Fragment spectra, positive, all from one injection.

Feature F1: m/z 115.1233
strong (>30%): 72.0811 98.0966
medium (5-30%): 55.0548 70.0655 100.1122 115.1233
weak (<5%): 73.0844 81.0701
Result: Ion C6H15N2+, likely [M+H]+ of C6H14N2; structure open. tR 4 s.
Peak formulas, by exact mass: 55.0548 = C4H7+ loss of C2H8N2 | 70.0655 = C4H8N+ loss of C2H7N | 72.0811 = C4H10N+ loss of C2H5N | 98.0966 = C6H12N+ loss of NH3 | 115.1233 = C6H15N2+ precursor
Possible structures for C6H14N2 [M+H]+ (probability): 2-(butylideneamino)ethanamine, CCCC=NCCN 0.11 | 2,3-dimethylpiperazine, CC1NCCNC1C 0.03 | other 0.86

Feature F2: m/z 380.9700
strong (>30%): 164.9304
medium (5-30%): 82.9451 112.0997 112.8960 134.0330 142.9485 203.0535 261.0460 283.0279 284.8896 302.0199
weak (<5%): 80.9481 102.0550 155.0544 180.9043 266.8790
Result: Unassigned. tR 41 s.

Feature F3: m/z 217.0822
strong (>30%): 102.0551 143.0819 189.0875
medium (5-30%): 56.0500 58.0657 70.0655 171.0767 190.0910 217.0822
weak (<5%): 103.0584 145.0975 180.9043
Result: Ion C8H13N2O5+, likely [M+H]+ of C8H12N2O5; structure open. tR 40 s.
Peak formulas, by exact mass: 56.0500 = C3H6N+ | 58.0657 = C3H8N+ | 70.0655 = C4H8N+ | 102.0551 = C4H8NO2+ | 143.0819 = C6H11N2O2+ loss of C2H2O3 | 145.0975 = C6H13N2O2+ loss of C2O3 | 171.0767 = C7H11N2O3+ loss of CH2O2 | 189.0875 = C7H13N2O4+ loss of CO | 217.0822 = C8H13N2O5+ precursor
Possible structures (probability): 2-[4-(carboxymethyl)-3-oxopiperazin-1-yl]acetic acid, O=C(O)CN1CCN(CC(=O)O)C(=O)C1 as [M+H]+ 0.19 | Ethylenediaminetriacetic acid, O=C(O)CNCCN(CC(=O)O)CC(=O)O as [M+H-H2O]+ 0.13 | CC(C(=O)O)N1CC(C(=O)O)NCC1=O as [M+H]+ (in silico) 0.03 | other 0.65

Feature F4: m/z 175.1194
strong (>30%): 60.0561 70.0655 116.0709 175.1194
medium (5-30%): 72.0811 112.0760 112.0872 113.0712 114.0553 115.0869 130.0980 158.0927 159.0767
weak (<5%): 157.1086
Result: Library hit: Arginine; C6H14N4O2; [M+H]+; N=C(N)NCCCC(N)C(=O)O. Belongs to Organic acids and derivatives / Carboxylic acids and derivatives. tR 42 s.
Peak formulas, by exact mass: 70.0655 = C4H8N+ | 72.0811 = C4H10N+ | 112.0872 = C5H10N3+ loss of CH5NO2 | 113.0712 = C5H9N2O+ loss of CH6N2O | 115.0869 = C5H11N2O+ loss of CH4N2O | 116.0709 = C5H10NO2+ loss of CH5N3 | 130.0980 = C5H12N3O+ loss of CH3NO | 157.1086 = C6H13N4O+ loss of H2O | 158.0927 = C6H12N3O2+ loss of NH3 | 175.1194 = C6H15N4O2+ precursor

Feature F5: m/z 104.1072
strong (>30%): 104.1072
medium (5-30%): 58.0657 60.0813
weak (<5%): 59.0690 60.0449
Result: Choline, C[N+](C)(C)CCO; C5H14NO, [M]+. No standard was run. Class: Organonitrogen compounds. tR 39 s.
Peak formulas, by exact mass: 58.0657 = C3H8N+ dimethyliminium | 60.0449 = C2H6NO+ loss of C3H8 | 60.0813 = C3H10N+ protonated trimethylamine | 104.1072 = C5H14NO+ precursor
Possible structures for C5H14NO [M]+ (probability): Choline, C[N+](C)(C)CCO 0.92 | other 0.08

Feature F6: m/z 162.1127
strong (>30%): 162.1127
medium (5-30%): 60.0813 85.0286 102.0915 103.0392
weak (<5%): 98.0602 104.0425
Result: The ion is C7H16NO3+. tR 39 s.
Peak formulas, by exact mass: 60.0813 = C3H10N+ | 85.0286 = C4H5O2+ loss of C3H11NO | 98.0602 = C5H8NO+ loss of C2H8O2 | 102.0915 = C5H12NO+ loss of C2H4O2 | 103.0392 = C4H7O3+ loss of C3H9N | 162.1127 = C7H16NO3+ precursor

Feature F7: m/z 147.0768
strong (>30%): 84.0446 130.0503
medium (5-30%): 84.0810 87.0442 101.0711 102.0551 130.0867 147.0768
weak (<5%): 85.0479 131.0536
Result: Neutral formula C5H10N2O3 ([M+H]+); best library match Glutamine, SMILES NC(=O)CCC(N)C(=O)O. Class: Carboxylic acids and derivatives. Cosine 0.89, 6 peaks. tR 40 s.
Peak formulas, by exact mass: 84.0446 = C4H6NO+ loss of CH5NO2 | 101.0711 = C4H9N2O+ loss of CH2O2 | 102.0551 = C4H8NO2+ loss of CH3NO | 130.0503 = C5H8NO3+ loss of NH3 | 147.0768 = C5H11N2O3+ precursor

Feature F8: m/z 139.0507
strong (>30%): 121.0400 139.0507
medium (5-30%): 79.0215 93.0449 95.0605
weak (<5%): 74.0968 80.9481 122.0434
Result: Level 2: Urocanic acid | C6H6N2O2 | [M+H]+ | O=C(O)C=Cc1c[nH]cn1. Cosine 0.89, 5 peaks. tR 44 s.
Peak formulas, by exact mass: 93.0449 = C5H5N2+ loss of CH2O2 | 95.0605 = C5H7N2+ loss of CO2 | 121.0400 = C6H5N2O+ loss of H2O | 139.0507 = C6H7N2O2+ precursor

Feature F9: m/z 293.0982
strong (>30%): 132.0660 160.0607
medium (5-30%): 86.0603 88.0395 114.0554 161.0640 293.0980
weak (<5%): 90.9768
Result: Neutral formula C10H16N2O8 ([M+H]+); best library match EDTA, SMILES O=C(O)CN(CCN(CC(=O)O)CC(=O)O)CC(=O)O. (Organic acids and derivatives / Carboxylic acids and derivatives). tR 25 s.
Peak formulas, by exact mass: 86.0603 = C4H8NO+ | 88.0395 = C3H6NO2+ | 114.0554 = C5H8NO2+ | 132.0660 = C5H10NO3+ | 160.0607 = C6H10NO4+ | 293.0980 = C10H17N2O8+ precursor

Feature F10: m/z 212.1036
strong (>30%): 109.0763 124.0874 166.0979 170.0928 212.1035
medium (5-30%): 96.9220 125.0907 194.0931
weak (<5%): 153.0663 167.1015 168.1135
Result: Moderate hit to N-Acetyl-3-methylhistidine, O=C(C)NC(Cc1cncn1C)C(=O)O; C9H13N3O3 as [M+H]+. The formula is firmer than the structure. tR 42 s.
Peak formulas, by exact mass: 109.0763 = C6H9N2+ | 124.0874 = C6H10N3+ loss of C3H4O3 | 153.0663 = C7H9N2O2+ loss of C2H5NO | 166.0979 = C8H12N3O+ loss of CH2O2 | 168.1135 = C8H14N3O+ loss of CO2 | 170.0928 = C7H12N3O2+ loss of C2H2O | 194.0931 = C9H12N3O2+ loss of H2O | 212.1035 = C9H14N3O3+ precursor

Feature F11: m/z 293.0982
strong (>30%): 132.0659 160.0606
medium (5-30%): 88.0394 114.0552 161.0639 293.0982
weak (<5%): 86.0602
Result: EDTA, C10H16N2O8, [M+H]+, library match (level 2). SMILES O=C(O)CN(CCN(CC(=O)O)CC(=O)O)CC(=O)O. tR 4 s.
Peak formulas, by exact mass: 86.0602 = C4H8NO+ | 88.0394 = C3H6NO2+ | 114.0552 = C5H8NO2+ | 132.0659 = C5H10NO3+ | 160.0606 = C6H10NO4+ | 293.0982 = C10H17N2O8+ precursor

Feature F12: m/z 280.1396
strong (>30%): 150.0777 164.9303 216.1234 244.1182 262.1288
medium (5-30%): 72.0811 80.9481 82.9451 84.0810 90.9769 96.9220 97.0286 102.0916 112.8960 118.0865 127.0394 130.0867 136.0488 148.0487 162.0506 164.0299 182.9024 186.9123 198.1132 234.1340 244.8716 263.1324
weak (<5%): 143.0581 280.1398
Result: Ion C11H22NO7+, likely [M+H]+ of C11H21NO7; structure open. tR 43 s.
Peak formulas, by exact mass: 72.0811 = C4H10N+ | 84.0810 = C5H10N+ | 97.0286 = C5H5O2+ | 102.0916 = C5H12NO+ | 118.0865 = C5H12NO2+ | 127.0394 = C6H7O3+ | 130.0867 = C6H12NO2+ | 198.1132 = C10H16NO3+ loss of CH6O4 | 216.1234 = C10H18NO4+ loss of CH2O2 + H2O | 234.1340 = C10H20NO5+ loss of CH2O2 | 244.1182 = C11H18NO5+ loss of 2 H2O | 262.1288 = C11H20NO6+ loss of H2O | 280.1398 = C11H22NO7+ precursor

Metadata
Organism: Rattus norvegicus
MS platform: Q Exactive
Sex: male
Time: baseline
Data set: Nicotine Feeding Response Metabolomics
